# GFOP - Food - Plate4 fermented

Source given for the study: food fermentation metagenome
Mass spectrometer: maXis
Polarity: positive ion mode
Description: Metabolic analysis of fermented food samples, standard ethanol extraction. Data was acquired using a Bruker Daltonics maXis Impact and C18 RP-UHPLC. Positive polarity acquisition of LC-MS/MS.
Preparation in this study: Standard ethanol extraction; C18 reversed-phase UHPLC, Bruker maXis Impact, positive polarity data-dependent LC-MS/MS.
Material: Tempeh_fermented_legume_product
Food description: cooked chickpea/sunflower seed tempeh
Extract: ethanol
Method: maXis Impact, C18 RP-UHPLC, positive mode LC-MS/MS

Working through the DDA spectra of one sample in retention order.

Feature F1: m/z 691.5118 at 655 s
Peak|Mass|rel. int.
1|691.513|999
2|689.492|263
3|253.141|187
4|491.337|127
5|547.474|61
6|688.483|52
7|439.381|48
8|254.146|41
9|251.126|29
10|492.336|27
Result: No annotation.

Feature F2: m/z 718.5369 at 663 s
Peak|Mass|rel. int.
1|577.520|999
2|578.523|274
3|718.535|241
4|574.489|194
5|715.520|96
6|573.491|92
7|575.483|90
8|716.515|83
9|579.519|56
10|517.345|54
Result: Fragments are those of a phosphatidylethanolamine. Mass fits PE 34:1, C39H76NO8P, as [M+H]+.
Peak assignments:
- 577.520 C37H69O4+
- 718.535 C39H77NO8P+ (precursor)

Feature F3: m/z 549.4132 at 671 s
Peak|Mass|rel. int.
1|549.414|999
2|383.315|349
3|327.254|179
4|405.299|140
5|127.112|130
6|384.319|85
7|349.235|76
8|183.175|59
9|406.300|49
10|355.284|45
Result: C31H58NaO6+; most likely C31H58O6 as [M+Na]+. No structure assigned. Likely class: Glycerolipids.
Peak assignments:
- 127.112 C8H15O+
- 183.175 C12H23O+
- 327.254 C19H35O4+
- 349.235 C19H34NaO4+
- 355.284 C21H39O4+
- 383.315 C23H43O4+
- 405.299 C23H42NaO4+
- 549.414 C31H58NaO6+ (precursor)

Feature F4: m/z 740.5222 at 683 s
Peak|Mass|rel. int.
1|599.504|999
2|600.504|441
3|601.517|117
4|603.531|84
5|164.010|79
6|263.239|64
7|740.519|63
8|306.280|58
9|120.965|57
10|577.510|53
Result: Level 3: PE 36:4 | C41H74NO8P | [M+H]+.
Peak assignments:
- 306.280 C20H36NO+
- 599.504 C39H67O4+
- 601.517 C39H69O4+
- 740.519 C41H75NO8P+ (precursor)

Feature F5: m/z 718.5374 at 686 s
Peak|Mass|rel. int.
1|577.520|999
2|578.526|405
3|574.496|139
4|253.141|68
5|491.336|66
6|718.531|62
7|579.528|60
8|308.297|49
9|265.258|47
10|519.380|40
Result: [M+H]+ of PE 34:1, C39H76NO8P (rule-based lipid annotation).
Peak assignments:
- 574.496 C33H69NO4P+
- 577.520 C37H69O4+
- 718.531 C39H77NO8P+ (precursor)

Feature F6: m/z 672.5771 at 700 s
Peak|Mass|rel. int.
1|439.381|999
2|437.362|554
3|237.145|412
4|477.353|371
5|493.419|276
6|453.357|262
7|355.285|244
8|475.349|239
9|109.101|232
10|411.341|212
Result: Unassigned.

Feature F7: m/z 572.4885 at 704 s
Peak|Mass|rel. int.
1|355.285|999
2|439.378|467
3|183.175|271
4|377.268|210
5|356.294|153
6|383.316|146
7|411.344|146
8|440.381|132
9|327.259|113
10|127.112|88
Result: triacylglycerol; TG 30:0; C33H62O6; [M+NH4]+.
Peak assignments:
- 127.112 C8H15O+
- 183.175 C12H23O+
- 355.285 C21H39O4+
- 383.316 C23H43O4+
- 439.378 C27H51O4+

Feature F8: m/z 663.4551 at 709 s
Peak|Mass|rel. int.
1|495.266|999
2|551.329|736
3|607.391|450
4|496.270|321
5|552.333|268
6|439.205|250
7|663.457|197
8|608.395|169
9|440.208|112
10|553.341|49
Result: Putatively Tris(2,4-di-tert-butylphenyl)phosphate (C42H63O4P, [M+H]+): CC(C)(C)c1ccc(OP(=O)(Oc2ccc(C(C)(C)C)cc2C(C)(C)C)Oc2ccc(C(C)(C)C)cc2C(C)(C)C)c(C(C)(C)C)c1. Belongs to Organic acids and derivatives / Organic phosphoric acids and derivatives.
Peak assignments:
- 439.205 C26H32O4P+
- 495.266 C30H40O4P+
- 551.329 C34H48O4P+
- 607.391 C38H56O4P+ (C4H8 lost)
- 663.457 C42H64O4P+ (precursor)

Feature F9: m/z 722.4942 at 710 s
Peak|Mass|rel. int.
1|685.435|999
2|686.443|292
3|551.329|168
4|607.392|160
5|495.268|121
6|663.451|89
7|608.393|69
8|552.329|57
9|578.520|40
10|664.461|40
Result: Not annotated.

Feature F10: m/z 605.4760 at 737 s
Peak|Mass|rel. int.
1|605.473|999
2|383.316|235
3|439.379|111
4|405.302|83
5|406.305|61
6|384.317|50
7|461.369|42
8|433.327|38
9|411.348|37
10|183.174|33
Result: C35H66NaO6+; most likely C35H66O6 as [M+Na]+. No structure assigned. Likely class: Glycerolipids.
Peak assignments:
- 183.174 C12H23O+
- 383.316 C23H43O4+
- 411.348 C25H47O4+
- 433.327 C25H46NaO4+
- 439.379 C27H51O4+
- 605.473 C35H66NaO6+ (precursor)

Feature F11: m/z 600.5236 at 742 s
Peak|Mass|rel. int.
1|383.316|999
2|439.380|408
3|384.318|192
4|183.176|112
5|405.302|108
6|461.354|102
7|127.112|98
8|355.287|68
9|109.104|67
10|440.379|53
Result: Level 3: TG 32:0 | C35H66O6 | [M+NH4]+. Only the total of carbons and double bonds is known.
Peak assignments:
- 127.112 C8H15O+
- 383.316 C23H43O4+
- 439.380 C27H51O4+

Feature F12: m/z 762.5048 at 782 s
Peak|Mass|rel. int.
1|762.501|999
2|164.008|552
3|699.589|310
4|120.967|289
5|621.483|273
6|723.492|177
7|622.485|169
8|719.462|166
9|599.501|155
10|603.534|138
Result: C41H74NNaO8P+; most likely C41H74NO8P as [M+Na]+. No structure assigned. Likely class: Glycerophospholipids.
Peak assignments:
- 164.008 C2H8NNaO4P+
- 599.501 C37H68NaO4+
- 621.483 C39H66NaO4+
- 719.462 C39H69NaO8P+ (C2H5N lost)
- 723.492 C39H73NaO8P+ (C2HN lost)
- 762.501 C41H74NNaO8P+ (precursor)

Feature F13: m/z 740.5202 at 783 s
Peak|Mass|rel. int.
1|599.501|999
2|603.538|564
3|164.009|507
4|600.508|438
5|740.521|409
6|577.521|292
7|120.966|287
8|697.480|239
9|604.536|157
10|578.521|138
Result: [M+Na]+ of PE 34:1, C39H76NO8P. Another ion of the same compound would help confirm this.
Peak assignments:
- 164.009 C2H8NNaO4P+
- 577.521 C37H69O4+
- 599.501 C37H68NaO4+
- 600.508 C33H72NNaO4P+
- 697.480 C37H71NaO8P+ (C2H5N lost)
- 740.521 C39H76NNaO8P+ (precursor)

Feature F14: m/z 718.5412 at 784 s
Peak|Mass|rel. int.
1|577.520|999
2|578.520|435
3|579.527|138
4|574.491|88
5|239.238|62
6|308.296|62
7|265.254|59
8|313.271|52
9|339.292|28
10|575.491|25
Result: Fragments are those of a phosphatidylethanolamine. Mass fits PE 34:1, C39H76NO8P, as [M+H]+.
Peak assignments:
- 577.520 C37H69O4+

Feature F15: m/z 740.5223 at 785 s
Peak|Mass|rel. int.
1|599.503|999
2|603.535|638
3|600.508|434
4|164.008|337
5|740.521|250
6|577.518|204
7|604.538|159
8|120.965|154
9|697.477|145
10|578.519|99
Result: [M+Na]+ of PE 34:1, C39H76NO8P. Another ion of the same compound would help confirm this.
Peak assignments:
- 164.008 C2H8NNaO4P+
- 599.503 C37H68NaO4+
- 697.477 C37H71NaO8P+ (C2H5N lost)
- 740.521 C39H76NNaO8P+ (precursor)
